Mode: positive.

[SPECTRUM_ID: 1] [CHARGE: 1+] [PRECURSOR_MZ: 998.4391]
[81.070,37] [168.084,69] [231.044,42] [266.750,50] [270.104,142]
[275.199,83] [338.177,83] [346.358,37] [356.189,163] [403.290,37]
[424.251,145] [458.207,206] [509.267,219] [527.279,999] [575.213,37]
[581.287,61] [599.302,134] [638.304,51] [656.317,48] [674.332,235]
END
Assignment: No confident match or formula. Elutes at 3.3 min.

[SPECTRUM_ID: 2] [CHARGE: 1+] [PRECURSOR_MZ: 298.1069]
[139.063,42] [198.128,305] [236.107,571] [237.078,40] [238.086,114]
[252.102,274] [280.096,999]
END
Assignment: Tentative composition C17H16NO4+. (p = 0.57). Elutes at 3.3 min.
Assigned peaks: 280.096: C17H14NO3+ (H2O lost); 252.102: C16H14NO2+ (CH2O2 lost); 238.086: C15H12NO2+ (C2H4O2 lost); 236.107: C16H14NO+ (CH2O3 lost); 198.128: C14H16N+ (C3O4 lost)

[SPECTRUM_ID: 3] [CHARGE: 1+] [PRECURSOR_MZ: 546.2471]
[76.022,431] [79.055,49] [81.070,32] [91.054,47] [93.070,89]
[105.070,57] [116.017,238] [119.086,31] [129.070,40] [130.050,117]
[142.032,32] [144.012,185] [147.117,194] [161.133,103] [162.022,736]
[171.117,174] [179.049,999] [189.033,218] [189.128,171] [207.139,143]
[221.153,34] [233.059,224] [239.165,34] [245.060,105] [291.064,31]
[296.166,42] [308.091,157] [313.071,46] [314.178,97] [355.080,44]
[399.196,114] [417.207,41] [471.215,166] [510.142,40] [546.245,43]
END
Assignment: C24H40N3O9S+; most likely C24H39N3O9S as [M+H]+. No structure assigned. (p = 0.94). Elutes at 3.3 min.
Assigned peaks: 546.245: precursor; 471.215: C22H35N2O7S+ (C2H5NO2 lost); 417.207: C19H33N2O6S+; 399.196: C19H31N2O5S+; 355.080: C11H19N2O9S+; 314.178: C16H28NO3S+; 313.071: C9H17N2O8S+; 308.091: C10H18N3O6S+; 207.139: C13H19O2+; 189.128: C13H17O+; 189.033: C6H9N2O3S+; 171.117: C13H15+; 162.022: C5H8NO3S+; 161.133: C12H17+; 147.117: C11H15+; 144.012: C5H6NO2S+; 130.050: C5H8NO3+; 129.070: C10H9+; 116.017: C4H6NOS+; 105.070: C8H9+; 93.070: C7H9+; 91.054: C7H7+; 79.055: C6H7+; 76.022: C2H6NS+

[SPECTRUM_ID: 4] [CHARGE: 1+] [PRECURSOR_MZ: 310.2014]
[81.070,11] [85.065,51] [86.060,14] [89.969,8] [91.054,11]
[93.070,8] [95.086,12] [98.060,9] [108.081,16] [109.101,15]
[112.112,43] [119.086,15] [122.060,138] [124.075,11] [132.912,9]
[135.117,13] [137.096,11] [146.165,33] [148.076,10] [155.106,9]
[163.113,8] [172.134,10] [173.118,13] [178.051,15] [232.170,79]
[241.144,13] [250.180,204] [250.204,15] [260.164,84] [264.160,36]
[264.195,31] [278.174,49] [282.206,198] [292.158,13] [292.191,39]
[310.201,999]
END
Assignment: Tentative composition C17H28NO4+. (p = 0.78). Elutes at 3.3 min.
Assigned peaks: 310.201: precursor; 292.191: C17H26NO3+ (H2O lost); 282.206: C16H28NO3+ (CO lost); 278.174: C16H24NO3+ (CH4O lost); 264.195: C16H26NO2+ (CH2O2 lost); 264.160: C15H22NO3+ (C2H6O lost); 260.164: C16H22NO2+ (CH6O2 lost); 250.180: C15H24NO2+ (C2H4O2 lost); 241.144: C13H21O4+ (C4H7N lost); 232.170: C15H22NO+ (C2H6O3 lost); 173.118: C9H17O3+; 163.113: C11H15O+; 155.106: C9H15O2+; 148.076: C9H10NO+; 137.096: C9H13O+; 135.117: C10H15+; 124.075: C7H10NO+; 122.060: C7H8NO+; 119.086: C9H11+; 112.112: C7H14N+; 109.101: C8H13+; 108.081: C7H10N+; 98.060: C5H8NO+; 95.086: C7H11+; 93.070: C7H9+; 91.054: C7H7+; 86.060: C4H8NO+; 85.065: C5H9O+; 81.070: C6H9+

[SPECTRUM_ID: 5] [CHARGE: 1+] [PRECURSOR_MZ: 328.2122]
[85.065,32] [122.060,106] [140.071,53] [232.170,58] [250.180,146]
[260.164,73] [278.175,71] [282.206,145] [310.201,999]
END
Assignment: Composition C17H30NO5+; not identified further. (p = 0.99). Elutes at 3.3 min.
Assigned peaks: 310.201: C17H28NO4+ (H2O lost); 282.206: C16H28NO3+ (CH2O2 lost); 278.175: C16H24NO3+ (CH6O2 lost); 260.164: C16H22NO2+ (CH8O3 lost); 250.180: C15H24NO2+ (C2H6O3 lost); 232.170: C15H22NO+ (C2H8O4 lost); 140.071: C7H10NO2+; 122.060: C7H8NO+

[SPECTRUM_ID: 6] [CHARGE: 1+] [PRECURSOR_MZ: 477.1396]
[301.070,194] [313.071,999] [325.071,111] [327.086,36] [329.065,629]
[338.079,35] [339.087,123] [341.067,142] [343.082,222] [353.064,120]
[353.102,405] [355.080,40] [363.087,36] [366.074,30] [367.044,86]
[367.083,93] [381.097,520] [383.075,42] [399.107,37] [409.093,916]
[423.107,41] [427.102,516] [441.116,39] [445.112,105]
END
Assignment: C23H25O11+; most likely C23H24O11 as [M+H]+. No structure assigned. (p = 1.00). Elutes at 3.4 min.
Assigned peaks: 445.112: C22H21O10+ (CH4O lost); 427.102: C22H19O9+ (CH6O2 lost); 423.107: C23H19O8+ (3 H2O lost); 409.093: C22H17O8+ (CH8O3 lost); 383.075: C20H15O8+ (C3H10O3 lost); 381.097: C21H17O7+ (C2H8O4 lost); 367.083: C20H15O7+; 353.102: C20H17O6+; 343.082: C18H15O7+; 341.067: C18H13O7+; 339.087: C19H15O6+; 329.065: C17H13O7+; 325.071: C18H13O6+; 313.071: C17H13O6+; 301.070: C16H13O6+

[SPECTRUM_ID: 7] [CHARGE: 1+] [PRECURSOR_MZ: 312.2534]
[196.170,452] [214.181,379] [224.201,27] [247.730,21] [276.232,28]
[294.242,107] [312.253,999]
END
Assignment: C18H34NO3+; most likely C18H33NO3 as [M+H]+. No structure assigned. (p = 0.70). Elutes at 3.4 min.
Assigned peaks: 312.253: precursor; 294.242: C18H32NO2+ (H2O lost); 276.232: C18H30NO+ (2 H2O lost); 224.201: C14H26NO+ (C4H8O2 lost); 214.181: C12H24NO2+ (C6H10O lost); 196.170: C12H22NO+

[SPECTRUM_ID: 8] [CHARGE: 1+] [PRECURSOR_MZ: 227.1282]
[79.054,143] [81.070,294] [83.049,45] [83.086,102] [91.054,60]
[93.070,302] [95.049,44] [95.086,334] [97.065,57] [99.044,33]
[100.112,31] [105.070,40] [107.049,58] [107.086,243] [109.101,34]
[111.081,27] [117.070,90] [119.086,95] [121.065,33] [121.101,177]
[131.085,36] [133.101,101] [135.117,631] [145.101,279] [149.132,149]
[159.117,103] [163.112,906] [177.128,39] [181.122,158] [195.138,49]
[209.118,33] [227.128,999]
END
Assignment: C12H19O4+; most likely C12H18O4 as [M+H]+. No structure assigned. (p = 0.90). Elutes at 3.4 min.
Assigned peaks: 227.128: precursor; 181.122: C11H17O2+ (CH2O2 lost); 163.112: C11H15O+ (CH2O2 + H2O lost); 149.132: C11H17+ (CH2O4 lost); 145.101: C11H13+ (CH6O4 lost); 135.117: C10H15+ (C2H4O4 lost); 133.101: C10H13+ (C2H6O4 lost); 121.101: C9H13+; 119.086: C9H11+; 117.070: C9H9+; 107.086: C8H11+; 107.049: C7H7O+; 105.070: C8H9+; 97.065: C6H9O+; 95.086: C7H11+; 95.049: C6H7O+; 93.070: C7H9+; 91.054: C7H7+; 83.086: C6H11+; 83.049: C5H7O+; 81.070: C6H9+; 79.054: C6H7+

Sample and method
Species: Zea mays
Acquired on: Q-Exactive
Preparation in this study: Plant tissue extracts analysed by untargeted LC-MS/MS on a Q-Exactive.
Sample metadata: material: sprout; treatment: uninoculated control; time: time point T4
Title: Corn Time Laps II
Repository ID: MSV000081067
